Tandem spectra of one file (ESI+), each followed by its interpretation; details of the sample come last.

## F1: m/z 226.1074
126.055 <100> <C6H8NO2+>, 226.107 <89> <precursor>, 101.060 <59> <C5H9O2+>, 108.044 <53> <C6H6NO+>, 55.055 <27> <C4H7+>
172.953 <14>, 83.049 <12> <C5H7O+>, 208.096 <11> <C11H14NO3+ (H2O lost)>, 140.034 <7> <C6H6NO3+ (C5H10O lost)>, 87.044 <7> <C4H7O2+>
Result: C11H16NO4+; most likely C11H15NO4 as [M+H]+. No structure assigned. Observed at 23 s.

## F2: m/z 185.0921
125.071 <100> <C6H9N2O+ (C2H4O2 lost)>, 167.082 <95> <C8H11N2O2+ (H2O lost)>, 185.092 <93> <precursor>, 166.050 <69>, 156.975 <41>
174.985 <30>, 148.040 <25>, 149.071 <22> <C8H9N2O+ (2 H2O lost)>, 137.071 <18> <C7H9N2O+ (CH4O2 lost)>, 138.055 <16> <C7H8NO2+ (CH5NO lost)>
Result: Ion formula C8H13N2O3+; adduct and structure open. Observed at 23 s.

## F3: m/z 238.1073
238.107 <100> <precursor>, 138.055 <55> <C7H8NO2+>, 101.060 <30> <C5H9O2+>, 152.071 <18> <C8H10NO2+ (C4H6O2 lost)>, 55.055 <17> <C4H7+>
220.097 <14> <C12H14NO3+ (H2O lost)>, 87.044 <13> <C4H7O2+>, 83.049 <10> <C5H7O+>, 192.102 <10> <C11H14NO2+ (CH2O2 lost)>, 161.060 <9> <C10H9O2+ (C2H7NO2 lost)>
Result: Ion formula C12H16NO4+; adduct and structure open. Observed at 23 s.

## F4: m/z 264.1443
200.128 <100> <C10H18NO3+ (CH2O2 + H2O lost)>, 246.134 <62> <C11H20NO5+ (H2O lost)>, 166.072 <46>, 228.123 <41> <C11H18NO4+ (2 H2O lost)>, 86.096 <27> <C5H12N+>
218.139 <24> <C10H20NO4+ (CH2O2 lost)>, 182.118 <15> <C10H16NO2+ (CH6O4 lost)>, 131.058 <13>, 98.097 <8> <C6H12N+>, 88.040 <6> <C3H6NO2+>
Result: C11H22NO6+; most likely C11H21NO6 as [M+H]+. No structure assigned. Class: Carboxylic acids and derivatives. Observed at 24 s.
Structure candidates for C11H21NO6 [M+H]+, most likely first: CC(C)CC(NCC(=O)C(O)C(O)CO)C(=O)O 19% | CC(C)CC(NCC1(O)OCC(O)C1O)C(=O)O (in silico) 6% | other 75%

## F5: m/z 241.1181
241.119 <100> <precursor>, 152.070 <27> <C8H10NO2+ (C3H7NO2 lost)>, 101.060 <23> <C5H9O2+>, 124.039 <21> <C6H6NO2+>, 196.111 <20>
224.092 <16> <C11H14NO4+ (NH3 lost)>, 182.039 <12>, 194.081 <11> <C10H12NO3+ (CH5NO lost)>, 84.081 <10> <C5H10N+>, 141.066 <10> <C6H9N2O2+>
Result: Ion formula C11H17N2O4+; adduct and structure open. Observed at 24 s.

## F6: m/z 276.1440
276.145 <100> <precursor>, 216.124 <61> <C10H18NO4+ (C2H4O2 lost)>, 258.133 <58> <C12H20NO5+ (H2O lost)>, 230.139 <52> <C11H20NO4+ (CH2O2 lost)>, 138.055 <41> <C7H8NO2+>
86.097 <31> <C5H12N+>, 84.081 <29> <C5H10N+>, 172.952 <23>, 132.102 <22> <C6H14NO2+>, 212.128 <22> <C11H18NO3+ (CH2O2 + H2O lost)>
Result: Ion formula C12H22NO6+; adduct and structure open. Observed at 24 s.
Structure candidates for C12H23NO7 [M+H-H2O]+, most likely first: CC(C)CC(NC(C=O)C(O)C(O)C(O)CO)C(=O)O 24% | CC(C)CC(NCC(=O)C(O)C(O)C(O)CO)C(=O)O 6% | other 70%

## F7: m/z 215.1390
116.071 <100> <C5H10NO2+ (C5H9NO lost)>, 215.139 <92> <precursor>, 72.081 <60> <C4H10N+>, 70.065 <47> <C4H8N+>, 86.096 <26> <C5H12N+>
156.138 <25> <C9H18NO+ (CHNO2 lost)>, 87.044 <14> <C4H7O2+>, 84.081 <14> <C5H10N+>, 130.086 <12> <C6H12NO2+ (C4H7NO lost)>, 198.124 <11>
Result: C10H19N2O3+; most likely C10H18N2O3 as [M+H]+. No structure assigned. Class: Carboxylic acids and derivatives. Observed at 25 s.
Structure candidates for C10H18N2O3 [M+H]+, most likely first: Valylproline, CC(C)C(N)C(=O)N1CCCC1C(=O)O 23% | other 77%

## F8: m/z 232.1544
232.154 <100> <precursor>, 160.097 <42> <C7H14NO3+ (C4H8O lost)>, 186.113 <27> <C9H16NO3+ (C2H6O lost)>, 214.144 <23> <C11H20NO3+ (H2O lost)>, 142.086 <22> <C7H12NO2+ (C4H10O2 lost)>
214.107 <19>, 100.112 <15> <C6H14N+>, 101.060 <14> <C5H9O2+>, 72.081 <14> <C4H10N+>, 168.101 <13> <C9H14NO2+ (C2H8O2 lost)>
Result: Ion formula C11H22NO4+; adduct and structure open. Observed at 26 s.

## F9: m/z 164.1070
147.080 <100> <C10H11O+ (NH3 lost)>, 164.107 <93> <precursor>, 123.044 <25>, 119.049 <12> <C8H7O+ (C2H7N lost)>, 119.086 <11> <C9H11+ (CH3NO lost)>
121.065 <7> <C8H9O+ (C2H5N lost)>, 136.076 <7> <C8H10NO+ (C2H4 lost)>, 91.054 <7> <C7H7+ (C3H7NO lost)>, 95.049 <7> <C6H7O+ (C4H7N lost)>, 147.044 <5>
Result: Ion formula C10H14NO+; adduct and structure open. Observed at 28 s.

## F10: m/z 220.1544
202.144 <100> <C10H20NO3+ (H2O lost)>, 220.155 <17> <precursor>, 146.081 <16>, 100.112 <6> <C6H14N+>, 88.112 <5>
203.148 <5>, 130.123 <5> <C7H16NO+ (C3H6O3 lost)>, 184.133 <5> <C10H18NO2+ (2 H2O lost)>, 72.045 <4> <C3H6NO+>
Result: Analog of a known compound (CCCC(C)NC(C=O)C(O)C(O)C(O)CO); mass difference -30.0106, -CH2O. Likely C10H21NO4, observed as [M+H]+. Treat the relationship as a lead only. Observed at 28 s.

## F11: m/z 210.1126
210.113 <100> <precursor>, 110.060 <72> <C6H8NO+>, 101.060 <41> <C5H9O2+>, 187.917 <19>, 55.055 <19> <C4H7+>
152.071 <15> <C8H10NO2+ (C3H6O lost)>, 205.928 <12>, 83.049 <10> <C5H7O+>, 74.060 <9> <C3H8NO+>, 150.055 <9> <C8H8NO2+ (C3H8O lost)>
Result: C11H16NO3+; most likely C11H15NO3 as [M+H]+. No structure assigned. Observed at 29 s.

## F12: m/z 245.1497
245.150 <100> <precursor>, 100.076 <35> <C5H10NO+>, 200.128 <30> <C10H18NO3+ (CH3NO lost)>, 101.060 <21> <C5H9O2+>, 118.086 <15> <C5H12NO2+>
228.124 <11> <C11H18NO4+ (NH3 lost)>, 87.031 <6>, 130.086 <5> <C6H12NO2+>, 72.081 <5> <C4H10N+>, 182.117 <4> <C10H16NO2+ (CH5NO2 lost)>
Result: Ion formula C11H21N2O4+; adduct and structure open. Class: Carboxylic acids and derivatives. Observed at 29 s.

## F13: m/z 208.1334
208.133 <100> <precursor>, 108.081 <60> <C7H10N+>, 101.060 <32> <C5H9O2+>, 55.055 <12> <C4H7+>, 149.060 <10> <C9H9O2+ (C3H9N lost)>
83.049 <9> <C5H7O+>, 164.071 <4> <C9H10NO2+ (C3H8 lost)>, 87.044 <4> <C4H7O2+>, 59.050 <4> <C3H7O+>, 98.010 <3>
Result: Ion formula C12H18NO2+; adduct and structure open. Observed at 32 s.

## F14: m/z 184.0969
138.091 <100> <C8H12NO+ (CH2O2 lost)>, 166.086 <33> <C9H12NO2+ (H2O lost)>, 84.045 <29> <C4H6NO+>, 184.097 <28> <precursor>, 178.969 <25>
101.060 <24> <C5H9O2+ (C4H5NO lost)>, 55.055 <18> <C4H7+>, 84.960 <14>, 102.092 <10> <C5H12NO+ (C4H2O2 lost)>, 124.075 <9> <C7H10NO+ (C2H4O2 lost)>
Result: Ion formula C9H14NO3+; adduct and structure open. Observed at 33 s.

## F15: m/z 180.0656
94.065 <100> <C6H8N+ (C3H2O3 lost)>, 180.065 <41> <precursor>, 136.076 <16> <C8H10NO+ (CO2 lost)>, 138.055 <11> <C7H8NO2+ (C2H2O lost)>, 162.055 <10> <C9H8NO2+ (H2O lost)>
136.844 <5>, 86.050 <5>, 76.021 <5>
Result: [M+H]+ of C9H9NO3: 4-Acetamidobenzoic acid, CC(=O)Nc1ccc(C(=O)O)cc1. Class: Benzene and substituted derivatives. Observed at 119 s.
Structure candidates for C9H9NO3 [M+H]+, most likely first: 4-Acetamidobenzoic acid, CC(=O)Nc1ccc(C(=O)O)cc1 90% | other 10%

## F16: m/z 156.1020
139.075 <100> <C8H11O2+ (NH3 lost)>, 67.055 <29> <C5H7+ (C3H7NO2 lost)>, 95.086 <27> <C7H11+ (CH3NO2 lost)>, 156.102 <18> <precursor>, 111.080 <10> <C7H11O+ (CH3NO lost)>
93.070 <7> <C7H9+ (CH5NO2 lost)>, 74.097 <6> <C4H12N+ (C4H2O2 lost)>, 113.964 <6>, 115.964 <5>, 72.938 <4>
Result: Ion formula C8H14NO2+; adduct and structure open. Observed at 123 s.

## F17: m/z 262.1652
184.133 <100> <C10H18NO2+ (C2H6O3 lost)>, 262.165 <41> <precursor>, 226.144 <18> <C12H20NO3+ (2 H2O lost)>, 182.153 <12> <C11H20NO+ (CH4O4 lost)>, 88.039 <9> <C3H6NO2+>
64.978 <8>, 70.066 <7> <C4H8N+>
Result: C12H24NO5+; most likely C12H23NO5 as [M+H]+. No structure assigned. Observed at 126 s.

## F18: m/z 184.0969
124.076 <100> <C7H10NO+ (C2H4O2 lost)>, 184.097 <61> <precursor>, 138.091 <27> <C8H12NO+ (CH2O2 lost)>, 166.086 <26> <C9H12NO2+ (H2O lost)>, 110.060 <13> <C6H8NO+ (C3H6O2 lost)>
150.025 <12>, 84.960 <11>, 141.020 <10>, 56.965 <7>, 62.914 <6>
Result: C9H14NO3+; most likely C9H13NO3 as [M+H]+. No structure assigned. Observed at 141 s.
Structure candidates for C9H13NO3 [M+H]+, most likely first: CC1(C)OC(=O)C2C(=O)NCCC21 7% | O=C(O)CC12CCCN1C(=O)CC2 (in silico) 4% | other 89%

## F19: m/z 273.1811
273.181 <100> <precursor>, 255.170 <14> <C13H23N2O3+ (H2O lost)>, 219.149 <13> <C13H19N2O+ (3 H2O lost)>, 237.159 <7> <C13H21N2O2+ (2 H2O lost)>, 210.150 <6> <C12H20NO2+ (CH5NO2 lost)>
193.121 <6>, 115.157 <5>, 145.133 <4> <C7H17N2O+>, 218.845 <4>, 210.130 <4>
Result: Ion formula C13H25N2O4+; adduct and structure open. Observed at 142 s.

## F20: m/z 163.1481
107.086 <100> <C8H11+ (C4H8 lost)>, 163.148 <97> <precursor>, 121.101 <43> <C9H13+ (C3H6 lost)>, 93.070 <32> <C7H9+ (C5H10 lost)>, 81.070 <23> <C6H9+ (C6H10 lost)>
95.085 <22> <C7H11+ (C5H8 lost)>, 139.982 <18>, 69.070 <18> <C5H9+ (C7H10 lost)>, 135.117 <15> <C10H15+ (C2H4 lost)>, 113.963 <12>
Result: Ion formula C12H19+; adduct and structure open. Observed at 152 s.

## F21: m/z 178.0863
132.081 <100> <C9H10N+ (CH2O2 lost)>, 178.086 <15> <precursor>, 172.953 <7>, 119.049 <6> <C8H7O+ (C2H5NO lost)>
Result: C10H12NO2+; most likely C10H11NO2 as [M+H]+. No structure assigned. Observed at 152 s.
Structure candidates for C10H11NO2 [M+H]+, most likely first: 1,2,3,4-Tetrahydroisoquinoline-3-carboxylic acid, O=C(O)C1Cc2ccccc2CN1 12% | O=C(O)C1NCCc2ccccc21 3% | other 85%

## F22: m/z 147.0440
119.049 <100> <C8H7O+ (CO lost)>, 147.044 <81> <precursor>, 124.015 <59>, 91.054 <35> <C7H7+ (C2O2 lost)>, 142.026 <5>
122.019 <4>
Result: Ion formula C9H7O2+; adduct and structure open. Observed at 152 s.

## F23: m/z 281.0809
263.070 <100> <C17H11O3+ (H2O lost)>, 281.081 <43> <precursor>, 253.085 <14>, 235.075 <9> <C16H11O2+ (CH2O2 lost)>, 211.076 <8> <C14H11O2+ (C3H2O2 lost)>
88.008 <5>, 69.899 <5>
Result: C17H13O4+; most likely C17H12O4 as [M+H]+. No structure assigned. Observed at 153 s.

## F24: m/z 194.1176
194.118 <100> <precursor>, 135.044 <68> <C8H7O2+ (C3H9N lost)>, 58.066 <19> <C3H8N+>, 84.960 <8>, 107.049 <3> <C7H7O+ (C4H9NO lost)>
Result: Ion formula C11H16NO2+; adduct and structure open. Observed at 155 s.
Structure candidates for C11H16NO2 [M]+, most likely first: (4-carboxyphenyl)methyl-trimethylazanium, C[N+](C)(C)Cc1ccc(C(=O)O)cc1 32% | (3-carboxyphenyl)methyl-trimethylazanium, C[N+](C)(C)Cc1cccc(C(=O)O)c1 5% | other 63%

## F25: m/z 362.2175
362.217 <100> <precursor>, 302.197 <54> <C15H28NO5+ (C2H4O2 lost)>, 100.076 <28> <C5H10NO+>, 140.070 <18> <C7H10NO2+>, 326.198 <16>
112.076 <15> <C6H10NO+>, 308.185 <14>, 266.175 <12> <C15H24NO3+ (C2H8O4 lost)>, 101.060 <11> <C5H9O2+>, 284.186 <11> <C15H26NO4+ (C2H6O3 lost)>
Result: C17H32NO7+; most likely C17H31NO7 as [M+H]+. No structure assigned. Observed at 157 s.

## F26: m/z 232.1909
232.191 <100> <precursor>, 112.076 <42> <C6H10NO+>, 214.180 <39> <C12H24NO2+ (H2O lost)>, 84.081 <18> <C5H10N+>, 101.060 <17> <C5H9O2+>
114.128 <15> <C7H16N+>, 196.170 <14> <C12H22NO+ (2 H2O lost)>, 55.055 <14> <C4H7+>, 130.086 <13> <C6H12NO2+>, 100.076 <10> <C5H10NO+>
Result: C12H26NO3+; most likely C12H25NO3 as [M+H]+. No structure assigned. Observed at 157 s.

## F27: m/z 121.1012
121.101 <100> <precursor>, 93.070 <89> <C7H9+ (C2H4 lost)>, 79.054 <73> <C6H7+ (C3H6 lost)>, 67.055 <36> <C5H7+ (C4H6 lost)>, 97.008 <16>
91.054 <6> <C7H7+ (C2H6 lost)>, 95.049 <4>, 55.055 <4> <C4H7+ (C5H6 lost)>, 94.073 <4>, 105.070 <4> <C8H9+ (CH4 lost)>
Result: Ion formula C9H13+; adduct and structure open. Observed at 158 s.

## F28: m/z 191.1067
163.112 <100> <C11H15O+ (CO lost)>, 191.106 <64> <precursor>, 131.086 <52> <C10H11+ (C2H4O2 lost)>, 145.101 <45> <C11H13+ (CH2O2 lost)>, 149.096 <38> <C10H13O+ (C2H2O lost)>
135.117 <24> <C10H15+ (C2O2 lost)>, 173.096 <16> <C12H13O+ (H2O lost)>, 93.070 <16> <C7H9+ (C5H6O2 lost)>, 119.086 <14> <C9H11+ (C3H4O2 lost)>, 107.086 <12> <C8H11+ (C4H4O2 lost)>
Result: Ion formula C12H15O2+; adduct and structure open. Observed at 158 s.

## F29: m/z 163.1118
163.112 <100> <precursor>, 135.117 <33> <C10H15+ (CO lost)>, 119.086 <28> <C9H11+ (C2H4O lost)>, 107.086 <23> <C8H11+ (C3H4O lost)>, 93.070 <22> <C7H9+ (C4H6O lost)>
145.101 <17> <C11H13+ (H2O lost)>, 79.055 <12> <C6H7+ (C5H8O lost)>, 121.101 <10> <C9H13+ (C2H2O lost)>, 81.070 <9> <C6H9+ (C5H6O lost)>, 139.982 <8>
Result: Ion formula C11H15O+; adduct and structure open. Observed at 159 s.

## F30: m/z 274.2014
274.201 <100> <precursor>, 101.060 <15> <C5H9O2+>, 112.076 <12> <C6H10NO+>, 238.180 <12> <C14H24NO2+ (2 H2O lost)>, 156.139 <9> <C9H18NO+>
55.055 <6> <C4H7+>, 100.076 <5> <C5H10NO+>, 210.185 <5> <C13H24NO+ (CH2O2 + H2O lost)>, 174.149 <5> <C9H20NO2+>, 84.081 <4> <C5H10N+>
Result: C14H28NO4+; most likely C14H27NO4 as [M+H]+. No structure assigned. Class: Fatty Acyls. Observed at 161 s.
Structure candidates for C14H27NO4 [M+H]+, most likely first: O=C(O)CCCCCCCCNCCCCC(=O)O (in silico) 16% | other 84%

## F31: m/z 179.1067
119.086 <100> <C9H11+ (C2H4O2 lost)>, 133.101 <29> <C10H13+ (CH2O2 lost)>, 179.107 <21> <precursor>, 91.054 <20> <C7H7+ (C4H8O2 lost)>, 161.096 <14> <C11H13O+ (H2O lost)>
137.096 <13> <C9H13O+ (C2H2O lost)>, 105.070 <6> <C8H9+ (C3H6O2 lost)>, 117.070 <5> <C9H9+ (C2H6O2 lost)>
Result: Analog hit: 3-hydroxy-4,6-nonadienoic acid | CCC=CC=CC(O)CC(=O)O | [M+H-H2O]+ | delta +26.0157 | +C2H2. Ion formula C11H15O2+. Reads as C2H2 more (two carbons and a double bond). Treat the relationship as a lead only. Observed at 161 s.

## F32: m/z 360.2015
128.071 <100> <C6H10NO2+>, 174.076 <73> <C7H12NO4+>, 156.066 <67> <C7H10NO3+>, 360.203 <22> <precursor>, 126.092 <9> <C7H12NO+>
101.060 <9> <C5H9O2+>, 201.123 <6>, 314.197 <5> <C16H28NO5+ (CH2O2 lost)>, 86.097 <5> <C5H12N+>, 269.079 <4>
Result: C17H30NO7+; most likely C17H29NO7 as [M+H]+. No structure assigned. Class: Carboxylic acids and derivatives. Observed at 162 s.

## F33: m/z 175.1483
175.148 <100> <precursor>, 119.086 <56> <C9H11+ (C4H8 lost)>, 133.101 <52> <C10H13+ (C3H6 lost)>, 105.070 <36> <C8H9+ (C5H10 lost)>, 95.085 <17> <C7H11+ (C6H8 lost)>
147.117 <17> <C11H15+ (C2H4 lost)>, 81.070 <15> <C6H9+ (C7H10 lost)>, 91.054 <9> <C7H7+ (C6H12 lost)>, 69.070 <7> <C5H9+>, 107.085 <7> <C8H11+ (C5H8 lost)>
Result: Ion formula C13H19+; adduct and structure open. Observed at 163 s.
Structure candidates for C13H20O [M+H-H2O]+, most likely first: 2,5,5-trimethyl-1,3,6,7-tetrahydronaphthalen-2-ol, CC1(O)CC=C2C(=CCCC2(C)C)C1 12% | CC1=CC2=CC(O)CC(C)(C)C2CC1 (in silico) 3% | other 85%

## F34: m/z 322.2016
322.202 <100> <precursor>, 204.138 <36> <C13H18NO+>, 101.060 <26> <C5H9O2+>, 222.148 <24> <C13H20NO2+>, 55.055 <10> <C4H7+>
83.049 <7> <C5H7O+>, 176.024 <4>, 304.194 <3>, 90.889 <3>
Result: Ion formula C18H28NO4+; adduct and structure open. Observed at 166 s.

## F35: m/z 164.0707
136.076 <100> <C8H10NO+ (CO lost)>, 164.071 <28> <precursor>, 107.086 <18>, 93.070 <14> <C7H9+ (C2HNO2 lost)>, 113.964 <13>
141.978 <9>, 121.101 <9>, 95.085 <6>, 137.080 <6>, 72.938 <5>
Result: Ion formula C9H10NO2+; adduct and structure open. Observed at 168 s.
Structure candidates for C9H11NO3 [M+H-H2O]+, most likely first: Tyrosine, NC(Cc1ccc(O)cc1)C(=O)O 15% | 2-(2-imino-6-oxocyclohexylidene)propanoic acid, CC(C(=O)O)=C1C(=N)CCCC1=O 5% | CC(=O)c1c(CO)cnc(C)c1O 4% | 3-Hydroxyphenylalanine, NC(Cc1cccc(O)c1)C(=O)O 3% | other 73%

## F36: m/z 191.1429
191.143 <100> <precursor>, 107.086 <59> <C8H11+ (C5H8O lost)>, 173.133 <50> <C13H17+ (H2O lost)>, 121.101 <38> <C9H13+ (C4H6O lost)>, 163.148 <38> <C12H19+ (CO lost)>
93.070 <25> <C7H9+ (C6H10O lost)>, 131.086 <25> <C10H11+ (C3H8O lost)>, 81.070 <19> <C6H9+>, 135.117 <18> <C10H15+ (C3H4O lost)>, 145.101 <18> <C11H13+ (C2H6O lost)>
Result: Ion formula C13H19O+; adduct and structure open. Observed at 172 s.

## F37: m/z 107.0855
91.054 <100> <C7H7+ (CH4 lost)>, 107.086 <79> <precursor>, 79.055 <53> <C6H7+ (C2H4 lost)>, 105.070 <37>, 97.008 <29>
95.049 <13>, 65.039 <7> <C5H5+ (C3H6 lost)>, 85.007 <6>, 78.997 <5>, 53.039 <4> <C4H5+ (C4H6 lost)>
Result: Ion formula C8H11+; adduct and structure open. Observed at 174 s.
Structure candidates for C8H12O [M+H-H2O]+, most likely first: 2,5-dimethylcyclohexa-2,4-dien-1-ol, CC1=CC=C(C)C(O)C1 7% | 1,5-dimethylcyclohexa-2,4-dien-1-ol, CC1=CC=CC(C)(O)C1 6% | 1,4-dimethylcyclohexa-2,4-dien-1-ol, CC1=CCC(C)(O)C=C1 5% | other 82%

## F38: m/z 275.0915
229.086 <100> <C14H13O3+ (CH2O2 lost)>, 86.060 <47>, 135.044 <31> <C8H7O2+>, 215.070 <28> <C13H11O3+ (C2H4O2 lost)>, 119.049 <20> <C8H7O+>
257.080 <15> <C15H13O4+ (H2O lost)>, 211.075 <13> <C14H11O2+ (CH2O2 + H2O lost)>, 107.049 <13> <C7H7O+>, 91.054 <9> <C7H7+>, 183.080 <7> <C13H11O+ (C2H4O4 lost)>
Result: C15H15O5+; most likely C15H14O5 as [M+H]+. No structure assigned. Class: Stilbenes. Observed at 177 s.

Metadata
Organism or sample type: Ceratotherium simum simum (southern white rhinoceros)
Mass spectrometer: Q Exactive
Preparation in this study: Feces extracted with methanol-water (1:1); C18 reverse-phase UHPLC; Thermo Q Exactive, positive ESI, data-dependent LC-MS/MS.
Sample: latitude and longitude as deposited: 32.88 N, 117.23 W; setting: zoo; material: feces; extract: methanol-water (1:1); sex: female; health: healthy; method: C18 reverse phase, positive ESI, Q Exactive
Dataset: SD Zoo - Rhino fecal samples 2019
Keywords: Rhino, fecal
